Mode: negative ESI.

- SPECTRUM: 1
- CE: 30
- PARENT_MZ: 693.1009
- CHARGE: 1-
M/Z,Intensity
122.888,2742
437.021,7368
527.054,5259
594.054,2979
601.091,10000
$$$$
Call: Not annotated. Observed at 3.6 min.

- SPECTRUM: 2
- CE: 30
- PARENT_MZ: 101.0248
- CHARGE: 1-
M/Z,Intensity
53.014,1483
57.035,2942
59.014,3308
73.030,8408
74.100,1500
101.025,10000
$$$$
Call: The ion is C4H5O3-. Estimated probability 1.00. Observed at 2.2 min.
Peak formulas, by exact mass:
  57.035 C3H5O- (CO2 lost)
  59.014 C2H3O2- (C2H2O lost)
  73.030 C3H5O2- (CO lost)
  101.025 C4H5O3- (precursor)

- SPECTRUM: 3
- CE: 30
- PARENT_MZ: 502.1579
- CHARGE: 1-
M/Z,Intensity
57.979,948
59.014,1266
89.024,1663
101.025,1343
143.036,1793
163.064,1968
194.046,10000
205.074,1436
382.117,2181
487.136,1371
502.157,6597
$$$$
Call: Ion C21H28NO13-, likely [M-H]- of C21H29NO13; structure open. Estimated probability 0.94. Observed at 3.6 min.
Peak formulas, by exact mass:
  59.014 C2H3O2-
  89.024 C3H5O3-
  101.025 C4H5O3-
  143.036 C6H7O4-
  163.064 C9H9NO2-•
  194.046 C9H8NO4-
  487.136 C20H25NO13-•
  502.157 C21H28NO13- (precursor)

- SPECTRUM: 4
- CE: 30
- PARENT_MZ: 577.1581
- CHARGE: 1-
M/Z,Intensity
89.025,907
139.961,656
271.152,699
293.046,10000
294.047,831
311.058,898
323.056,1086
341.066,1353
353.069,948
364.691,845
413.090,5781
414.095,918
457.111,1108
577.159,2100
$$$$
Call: [M-H]- of C27H30O14. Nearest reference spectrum Vitexin-2''-O-rhamnoside, CC1OC(OC2C(c3c(O)cc(O)c4c(=O)cc(-c5ccc(O)cc5)oc34)OC(CO)C(O)C2O)C(O)C(O)C1O; the fit is partial, so an isomer is as likely. Could also be CC1OC(Oc2ccccc2-c2cc(=O)c3c(O)cc(O)c(C4OC(CO)C(O)C(O)C4O)c3o2)C(O)C(O)C1O. Belongs to Phenylpropanoids and polyketides / Flavonoids. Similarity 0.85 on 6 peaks. Observed at 3.8 min.
Peak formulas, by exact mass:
  293.046 C17H9O5-
  323.056 C18H11O6-
  353.069 C19H13O7-
  413.090 C21H17O9- (C6H12O5 lost)
  577.159 C27H29O14- (precursor)

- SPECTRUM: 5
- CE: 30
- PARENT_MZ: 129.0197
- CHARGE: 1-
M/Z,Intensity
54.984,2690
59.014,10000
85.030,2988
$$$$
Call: The ion is C5H5O4-. Estimated probability 0.99. Observed at 3.0 min.
Peak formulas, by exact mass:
  59.014 C2H3O2- (C3H2O2 lost)
  85.030 C4H5O2- (CO2 lost)

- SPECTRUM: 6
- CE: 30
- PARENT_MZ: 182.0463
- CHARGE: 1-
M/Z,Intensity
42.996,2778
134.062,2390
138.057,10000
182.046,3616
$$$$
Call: Ion C8H8NO4-, likely [M-H]- of C8H9NO4; structure open. Estimated probability 0.92. Observed at 2.4 min.
Peak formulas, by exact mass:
  138.057 C7H8NO2- (CO2 lost)
  182.046 C8H8NO4- (precursor)
Structure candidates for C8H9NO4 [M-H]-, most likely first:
  Dihydroxyphenylglycine, NC(C(=O)O)c1cc(O)cc(O)c1: 0.30
  something else: 0.70

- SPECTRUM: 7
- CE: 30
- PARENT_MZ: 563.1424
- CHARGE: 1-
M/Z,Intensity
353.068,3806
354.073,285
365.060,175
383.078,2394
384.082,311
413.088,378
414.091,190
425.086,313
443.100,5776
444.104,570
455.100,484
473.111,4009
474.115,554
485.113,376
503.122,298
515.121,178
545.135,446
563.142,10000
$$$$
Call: Isoschaftoside, C26H28O14, [M-H]-, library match (level 2). SMILES O=c1cc(-c2ccc(O)cc2)oc2c(C3OC(CO)C(O)C(O)C3O)c(O)c(C3OCC(O)C(O)C3O)c(O)c12 The spectrum does not separate it from Schaftoside (O=c1cc(-c2ccc(O)cc2)oc2c(C3OCC(O)C(O)C3O)c(O)c(C3OC(CO)C(O)C(O)C3O)c(O)c12). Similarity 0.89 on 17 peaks. Observed at 3.6 min.
Peak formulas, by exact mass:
  353.068 C19H13O7-
  383.078 C20H15O8- (C6H12O6 lost)
  413.088 C21H17O9- (C5H10O5 lost)
  443.100 C22H19O10- (C4H8O4 lost)
  455.100 C23H19O10- (C3H8O4 lost)
  473.111 C23H21O11- (C3H6O3 lost)
  503.122 C24H23O12- (C2H4O2 lost)
  515.121 C25H23O12- (CH4O2 lost)
  563.142 C26H27O14- (precursor)

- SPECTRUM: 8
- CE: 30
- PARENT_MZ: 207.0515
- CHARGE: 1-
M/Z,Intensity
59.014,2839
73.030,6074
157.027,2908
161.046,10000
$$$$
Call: The ion is C7H11O7-. Estimated probability 0.99. Observed at 2.3 min.
Peak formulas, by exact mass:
  59.014 C2H3O2- (C5H8O5 lost)
  73.030 C3H5O2- (C4H6O5 lost)
  161.046 C6H9O5- (CH2O2 lost)

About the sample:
MS platform: Thermo Orbitrap Exploris 120
Strain: isolate CR2
Group: thermophile
Treatment: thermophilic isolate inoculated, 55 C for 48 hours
Material: sterilized milk culture
Method: negative ion mode
Run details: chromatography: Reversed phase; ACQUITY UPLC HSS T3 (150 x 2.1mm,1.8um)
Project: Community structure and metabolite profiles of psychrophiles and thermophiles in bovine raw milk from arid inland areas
